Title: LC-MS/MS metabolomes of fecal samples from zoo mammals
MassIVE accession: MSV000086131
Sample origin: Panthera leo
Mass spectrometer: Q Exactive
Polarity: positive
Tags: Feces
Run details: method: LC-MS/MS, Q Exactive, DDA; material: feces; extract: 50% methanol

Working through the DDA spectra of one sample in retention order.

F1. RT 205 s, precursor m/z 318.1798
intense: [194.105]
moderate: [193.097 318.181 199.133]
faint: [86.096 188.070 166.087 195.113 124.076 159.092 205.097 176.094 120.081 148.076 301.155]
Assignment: Ion formula probably C17H24N3O3+. Estimated probability 0.82.
Assigned peaks: 86.096: C5H12N+ | 166.087: C9H12NO2+ | 188.070: C11H10NO2+ | 193.097: C10H13N2O2+ | 194.105: C10H14N2O2+• | 199.133: C11H19O3+ | 318.181: precursor

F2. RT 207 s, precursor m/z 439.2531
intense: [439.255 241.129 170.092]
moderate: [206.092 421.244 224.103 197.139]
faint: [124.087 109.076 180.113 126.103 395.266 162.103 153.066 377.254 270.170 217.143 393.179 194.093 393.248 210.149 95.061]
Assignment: Likely formula C21H34N4O6 ([M+H]+, ion C21H35N4O6+). Estimated probability 0.92.
Assigned peaks: 109.076: C6H9N2+ | 124.087: C6H10N3+ | 126.103: C6H12N3+ | 153.066: C7H9N2O2+ | 162.103: C9H12N3+ | 170.092: C7H12N3O2+ | 180.113: C9H14N3O+ | 197.139: C9H17N4O+ | 206.092: C10H12N3O2+ | 217.143: C11H21O4+ | 224.103: C10H14N3O3+ | 241.129: C10H17N4O3+ | 270.170: C14H24NO4+ | 377.254: C20H33N4O3+ | 395.266: C20H35N4O4+ | 421.244: C21H33N4O5+ | 439.255: precursor

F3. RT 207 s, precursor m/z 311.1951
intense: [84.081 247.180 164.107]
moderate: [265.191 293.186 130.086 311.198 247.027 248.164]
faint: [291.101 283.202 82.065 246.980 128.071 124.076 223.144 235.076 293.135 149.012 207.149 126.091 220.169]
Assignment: Ion formula C16H27N2O4+; adduct and structure open. Estimated probability 0.95.
Assigned peaks: 82.065: C5H8N+ | 84.081: C5H10N+ | 124.076: C7H10NO+ | 128.071: C6H10NO2+ | 130.086: C6H12NO2+ | 164.107: C10H14NO+ | 223.144: C12H19N2O2+ | 247.180: C15H23N2O+ | 248.164: C15H22NO2+ | 265.191: C15H25N2O2+ | 283.202: C15H27N2O3+ | 293.186: C16H25N2O3+ | 311.198: precursor

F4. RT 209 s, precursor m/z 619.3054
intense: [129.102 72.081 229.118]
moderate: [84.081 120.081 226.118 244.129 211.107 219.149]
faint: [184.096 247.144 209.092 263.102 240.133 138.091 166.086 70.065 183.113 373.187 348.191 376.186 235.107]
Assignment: Ion formula C29H43N6O9+; adduct and structure open. Estimated probability 0.98.
Assigned peaks: 72.081: C4H10N+ | 84.081: C5H10N+ | 120.081: C8H10N+ | 129.102: C6H13N2O+ | 184.096: C9H14NO3+ | 209.092: C10H13N2O3+ | 211.107: C10H15N2O3+ | 219.149: C13H19N2O+ | 226.118: C10H16N3O3+ | 229.118: C10H17N2O4+ | 244.129: C10H18N3O4+ | 247.144: C14H19N2O2+ | 263.102: C13H15N2O4+

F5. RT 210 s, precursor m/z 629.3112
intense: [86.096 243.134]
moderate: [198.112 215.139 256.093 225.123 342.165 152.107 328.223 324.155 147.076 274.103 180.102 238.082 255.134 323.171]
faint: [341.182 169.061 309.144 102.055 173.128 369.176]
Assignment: Likely formula C27H44N6O11 ([M+H]+, ion C27H45N6O11+). Estimated probability 0.93.
Assigned peaks: 86.096: C5H12N+ | 102.055: C4H8NO2+ | 147.076: C5H11N2O3+ | 152.107: C9H14NO+ | 169.061: C7H9N2O3+ | 173.128: C8H17N2O2+ | 180.102: C10H14NO2+ | 198.112: C10H16NO3+ | 215.139: C10H19N2O3+ | 225.123: C11H17N2O3+ | 238.082: C10H12N3O4+ | 243.134: C11H19N2O4+ | 255.134: C12H19N2O4+ | 256.093: C10H14N3O5+ | 274.103: C10H16N3O6+ | 309.144: C15H21N2O5+ | 323.171: C15H23N4O4+ | 324.155: C15H22N3O5+ | 328.223: C16H30N3O4+ | 341.182: C15H25N4O5+ | 342.165: C15H24N3O6+

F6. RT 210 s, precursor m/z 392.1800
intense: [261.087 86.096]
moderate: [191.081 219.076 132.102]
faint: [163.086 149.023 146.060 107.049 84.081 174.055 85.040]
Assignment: Likely formula C19H25N3O6 ([M+H]+, ion C19H26N3O6+). Likely class: Carboxylic acids and derivatives. Estimated probability 0.97.
Assigned peaks: 86.096: C5H12N+ | 107.049: C7H7O+ | 132.102: C6H14NO2+ | 146.060: C9H8NO+ | 149.023: C8H5O3+ | 163.086: C9H11N2O+ | 191.081: C10H11N2O2+ | 219.076: C11H11N2O3+ | 261.087: C13H13N2O4+

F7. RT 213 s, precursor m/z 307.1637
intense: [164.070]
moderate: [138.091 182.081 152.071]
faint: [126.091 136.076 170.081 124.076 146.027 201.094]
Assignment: Ion formula C16H23N2O4+; adduct and structure open. Estimated probability 0.99.
Assigned peaks: 126.091: C7H12NO+ | 138.091: C8H12NO+ | 152.071: C8H10NO2+ | 164.070: C9H10NO2+ | 182.081: C9H12NO3+

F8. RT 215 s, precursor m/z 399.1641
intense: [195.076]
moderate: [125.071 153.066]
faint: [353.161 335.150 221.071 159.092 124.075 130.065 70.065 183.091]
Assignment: Likely formula C20H22N4O5 ([M+H]+, ion C20H23N4O5+). Likely class: Carboxylic acids and derivatives. Estimated probability 0.97.
Possible structures for C20H22N4O5 [M+H]+ (probability): O=C(CC1NC(=O)C2CCCN2C1=O)NC(Cc1c[nH]c2ccccc12)C(=O)O (in silico), p=21% | not listed, p=79%
Assigned peaks: 125.071: C6H9N2O+ | 153.066: C7H9N2O2+ | 195.076: C9H11N2O3+ | 221.071: C14H9N2O+ | 335.150: C19H19N4O2+ | 353.161: C19H21N4O3+

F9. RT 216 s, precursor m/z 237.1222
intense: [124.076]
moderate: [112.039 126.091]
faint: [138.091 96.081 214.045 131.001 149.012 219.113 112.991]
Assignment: Ion formula C12H17N2O3+; adduct and structure open. Estimated probability 0.99.
Assigned peaks: 96.081: C6H10N+ | 112.039: C5H6NO2+ | 124.076: C7H10NO+ | 126.091: C7H12NO+ | 138.091: C8H12NO+

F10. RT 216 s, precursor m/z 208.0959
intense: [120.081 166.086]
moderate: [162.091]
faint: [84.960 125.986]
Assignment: Level 2: N-acetylphenylalanine | C11H13NO3 | [M+H]+ | CC(=O)NC(Cc1ccccc1)C(=O)O.
Assigned peaks: 120.081: C8H10N+ phenylalanine immonium | 162.091: C10H12NO+ | 166.086: C9H12NO2+

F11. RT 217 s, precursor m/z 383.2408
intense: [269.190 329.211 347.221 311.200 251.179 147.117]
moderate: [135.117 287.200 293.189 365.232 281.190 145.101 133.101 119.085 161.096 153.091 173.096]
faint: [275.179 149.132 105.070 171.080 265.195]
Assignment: Ion formula C21H35O6+; adduct and structure open. Estimated probability 1.00.
Assigned peaks: 105.070: C8H9+ | 119.085: C9H11+ | 133.101: C10H13+ | 135.117: C10H15+ | 145.101: C11H13+ | 147.117: C11H15+ | 149.132: C11H17+ | 153.091: C9H13O2+ | 161.096: C11H13O+ | 171.080: C12H11O+ | 173.096: C12H13O+ | 251.179: C19H23+ | 265.195: C20H25+ | 269.190: C19H25O+ | 281.190: C20H25O+ | 287.200: C19H27O2+ | 293.189: C21H25O+ | 311.200: C21H27O2+ | 329.211: C21H29O3+ | 347.221: C21H31O4+ | 365.232: C21H33O5+

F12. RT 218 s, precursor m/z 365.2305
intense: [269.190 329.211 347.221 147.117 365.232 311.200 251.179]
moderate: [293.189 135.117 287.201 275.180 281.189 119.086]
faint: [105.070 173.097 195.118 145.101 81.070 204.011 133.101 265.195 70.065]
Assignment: Ion formula C21H33O5+; adduct and structure open. Estimated probability 1.00.
Assigned peaks: 81.070: C6H9+ | 105.070: C8H9+ | 119.086: C9H11+ | 133.101: C10H13+ | 135.117: C10H15+ | 145.101: C11H13+ | 147.117: C11H15+ | 173.097: C12H13O+ | 195.118: C15H15+ | 251.179: C19H23+ | 265.195: C20H25+ | 269.190: C19H25O+ | 275.180: C21H23+ | 281.189: C20H25O+ | 287.201: C19H27O2+ | 293.189: C21H25O+ | 311.200: C21H27O2+ | 329.211: C21H29O3+ | 347.221: C21H31O4+ | 365.232: precursor

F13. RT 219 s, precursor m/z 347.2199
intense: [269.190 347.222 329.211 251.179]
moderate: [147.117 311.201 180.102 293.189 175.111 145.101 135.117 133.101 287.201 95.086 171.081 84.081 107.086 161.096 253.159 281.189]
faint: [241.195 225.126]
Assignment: Ion formula C21H31O4+; adduct and structure open. Estimated probability 1.00.
Assigned peaks: 95.086: C7H11+ | 107.086: C8H11+ | 133.101: C10H13+ | 135.117: C10H15+ | 145.101: C11H13+ | 147.117: C11H15+ | 161.096: C11H13O+ | 171.081: C12H11O+ | 175.111: C12H15O+ | 241.195: C18H25+ | 251.179: C19H23+ | 253.159: C18H21O+ | 269.190: C19H25O+ | 281.189: C20H25O+ | 287.201: C19H27O2+ | 293.189: C21H25O+ | 311.201: C21H27O2+ | 329.211: C21H29O3+ | 347.222: precursor

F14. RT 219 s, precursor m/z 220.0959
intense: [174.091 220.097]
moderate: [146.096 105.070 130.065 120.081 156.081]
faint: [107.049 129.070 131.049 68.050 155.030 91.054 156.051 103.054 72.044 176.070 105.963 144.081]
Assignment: Ion formula C12H14NO3+; adduct and structure open. Estimated probability 0.98.
Assigned peaks: 68.050: C4H6N+ | 105.070: C8H9+ | 107.049: C7H7O+ | 120.081: C8H10N+ | 129.070: C10H9+ | 130.065: C9H8N+ | 131.049: C9H7O+ | 146.096: C10H12N+ | 156.081: C11H10N+ | 174.091: C11H12NO+ | 220.097: precursor

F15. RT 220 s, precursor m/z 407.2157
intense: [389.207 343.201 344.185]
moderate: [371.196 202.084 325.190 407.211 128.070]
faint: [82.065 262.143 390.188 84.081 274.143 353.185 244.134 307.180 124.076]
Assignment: Likely formula C21H30N2O6 ([M+H]+, ion C21H31N2O6+). Estimated probability 0.70.
Assigned peaks: 82.065: C5H8N+ | 128.070: C6H10NO2+ | 262.143: C15H20NO3+ | 325.190: C20H25N2O2+ | 343.201: C20H27N2O3+ | 344.185: C20H26NO4+ | 371.196: C21H27N2O4+ | 389.207: C21H29N2O5+

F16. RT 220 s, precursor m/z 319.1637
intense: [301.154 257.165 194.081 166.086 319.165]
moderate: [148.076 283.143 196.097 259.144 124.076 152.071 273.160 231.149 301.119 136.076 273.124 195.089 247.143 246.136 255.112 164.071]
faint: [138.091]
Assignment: Likely formula C17H22N2O4 ([M+H]+, ion C17H23N2O4+). Estimated probability 0.82.
Possible structures for C17H22N2O4 [M+H]+ (probability): CCc1c(Cc2[nH]c(C(=O)O)c(C)c2CC)[nH]c(C(=O)O)c1C, p=24% | not listed, p=76%
Assigned peaks: 124.076: C7H10NO+ | 136.076: C8H10NO+ | 138.091: C8H12NO+ | 148.076: C9H10NO+ | 152.071: C8H10NO2+ | 164.071: C9H10NO2+ | 166.086: C9H12NO2+ | 194.081: C10H12NO3+ | 195.089: C10H13NO3+• | 196.097: C10H14NO3+ | 231.149: C14H19N2O+ | 247.143: C14H19N2O2+ | 255.112: C15H15N2O2+ | 257.165: C16H21N2O+ | 259.144: C15H19N2O2+ | 273.124: C15H17N2O3+ | 273.160: C16H21N2O2+ | 283.143: C17H19N2O2+ | 301.154: C17H21N2O3+ | 319.165: precursor

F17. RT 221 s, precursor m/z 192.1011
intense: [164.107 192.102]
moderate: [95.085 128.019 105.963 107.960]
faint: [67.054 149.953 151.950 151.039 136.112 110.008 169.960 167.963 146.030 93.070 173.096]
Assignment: Ion formula C11H14NO2+; adduct and structure open. Another ion of the same compound would help confirm this. Estimated probability 0.98.
Assigned peaks: 67.054: C5H7+ | 95.085: C7H11+ | 164.107: C10H14NO+ | 192.102: precursor

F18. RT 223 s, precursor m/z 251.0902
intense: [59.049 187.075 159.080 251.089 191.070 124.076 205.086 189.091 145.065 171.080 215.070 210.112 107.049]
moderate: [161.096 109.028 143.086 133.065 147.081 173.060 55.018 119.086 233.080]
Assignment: Unknown.

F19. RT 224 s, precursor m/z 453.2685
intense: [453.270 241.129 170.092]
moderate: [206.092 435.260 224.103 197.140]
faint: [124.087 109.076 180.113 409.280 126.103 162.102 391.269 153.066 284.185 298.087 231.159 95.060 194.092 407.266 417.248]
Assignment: Likely formula C22H36N4O6 ([M+H]+, ion C22H37N4O6+). Estimated probability 0.98.
Possible structures for C22H36N4O6 [M+H]+ (probability): Cn1cncc1CC(NC(=O)CCNC(=O)CCCCCCCCCCC(=O)O)C(=O)O (in silico), p=22% | not listed, p=78%
Assigned peaks: 109.076: C6H9N2+ | 124.087: C6H10N3+ | 126.103: C6H12N3+ | 153.066: C7H9N2O2+ | 162.102: C9H12N3+ | 170.092: C7H12N3O2+ | 180.113: C9H14N3O+ | 197.140: C9H17N4O+ | 206.092: C10H12N3O2+ | 224.103: C10H14N3O3+ | 241.129: C10H17N4O3+ | 284.185: C15H26NO4+ | 391.269: C21H35N4O3+ | 409.280: C21H37N4O4+ | 435.260: C22H35N4O5+ | 453.270: precursor

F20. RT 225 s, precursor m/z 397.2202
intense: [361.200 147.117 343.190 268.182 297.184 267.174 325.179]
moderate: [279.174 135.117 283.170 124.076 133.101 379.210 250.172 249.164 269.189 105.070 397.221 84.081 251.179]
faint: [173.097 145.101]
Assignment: Formula C21H32O7 ([M+H]+), rings plus double bonds: 6. No structure assigned.
Assigned peaks: 105.070: C8H9+ | 133.101: C10H13+ | 135.117: C10H15+ | 145.101: C11H13+ | 147.117: C11H15+ | 173.097: C12H13O+ | 249.164: C19H21+ | 250.172: C19H22+• | 251.179: C19H23+ | 267.174: C19H23O+ | 268.182: C19H24O+• | 269.189: C19H25O+ | 279.174: C20H23O+ | 283.170: C19H23O2+ | 325.179: C21H25O3+ | 343.190: C21H27O4+ | 361.200: C21H29O5+ | 379.210: C21H31O6+ | 397.221: precursor

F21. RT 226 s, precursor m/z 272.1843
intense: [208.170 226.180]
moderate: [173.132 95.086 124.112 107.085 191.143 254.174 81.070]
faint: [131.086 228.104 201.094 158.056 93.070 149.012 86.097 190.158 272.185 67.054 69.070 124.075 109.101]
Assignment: Likely formula C14H25NO4 ([M+H]+, ion C14H26NO4+). Estimated probability 0.95.
Possible structures for C14H25NO4 [M+H]+ (probability): 2-amino-6-[1-(carboxymethyl)cyclohexyl]hexanoic acid, NC(CCCCC1(CC(=O)O)CCCCC1)C(=O)O (in silico), p=13% | NC(CCCCC=CCCCCCC(=O)O)C(=O)O (in silico), p=7% | not listed, p=80%
Assigned peaks: 81.070: C6H9+ | 95.086: C7H11+ | 107.085: C8H11+ | 124.112: C8H14N+ | 131.086: C10H11+ | 173.132: C13H17+ | 191.143: C13H19O+ | 208.170: C13H22NO+ | 226.180: C13H24NO2+ | 254.174: C14H24NO3+ | 272.185: precursor

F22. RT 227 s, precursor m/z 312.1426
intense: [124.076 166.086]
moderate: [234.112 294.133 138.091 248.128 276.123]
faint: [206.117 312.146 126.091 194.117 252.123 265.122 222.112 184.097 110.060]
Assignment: Ion formula C15H22NO6+; adduct and structure open. Estimated probability 0.99.
Assigned peaks: 124.076: C7H10NO+ | 138.091: C8H12NO+ | 166.086: C9H12NO2+ | 206.117: C12H16NO2+ | 234.112: C13H16NO3+ | 248.128: C14H18NO3+ | 276.123: C15H18NO4+ | 294.133: C15H20NO5+ | 312.146: precursor

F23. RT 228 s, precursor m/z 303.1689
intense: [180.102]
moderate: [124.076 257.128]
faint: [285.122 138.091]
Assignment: Ion formula probably C17H23N2O3+. Estimated probability 0.53.
Assigned peaks: 124.076: C7H10NO+ | 180.102: C10H14NO2+ | 257.128: C15H17N2O2+

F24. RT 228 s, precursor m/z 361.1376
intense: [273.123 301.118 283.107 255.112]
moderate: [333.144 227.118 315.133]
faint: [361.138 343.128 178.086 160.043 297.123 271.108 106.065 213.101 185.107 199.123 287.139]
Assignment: Likely formula C18H20N2O6 ([M+H]+, ion C18H21N2O6+). Estimated probability 0.96.
Possible structures for C18H20N2O6 [M+H]+ (probability): CC1=C(CCC(=O)O)C(=Cc2[nH]c(C=O)c(C)c2CCC(=O)O)NC1=O (in silico), p=9% | Cc1c(-c2[nH]c(C=O)c(CCC(=O)O)c2C)[nH]c(C=O)c1CCC(=O)O (in silico), p=3% | Cc1c(C=O)[nH]c(-c2[nH]c(C=O)c(C)c2CCC(=O)O)c1CCC(=O)O (in silico), p=3% | not listed, p=85%
Assigned peaks: 178.086: C10H12NO2+ | 227.118: C14H15N2O+ | 255.112: C15H15N2O2+ | 273.123: C15H17N2O3+ | 283.107: C16H15N2O3+ | 301.118: C16H17N2O4+ | 315.133: C17H19N2O4+ | 333.144: C17H21N2O5+ | 343.128: C18H19N2O5+ | 361.138: precursor

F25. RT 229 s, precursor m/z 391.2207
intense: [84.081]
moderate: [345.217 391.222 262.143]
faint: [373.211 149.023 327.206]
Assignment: Ion formula C21H31N2O5+; adduct and structure open. Estimated probability 0.98.
Assigned peaks: 84.081: C5H10N+ | 262.143: C15H20NO3+ | 345.217: C20H29N2O3+ | 391.222: precursor
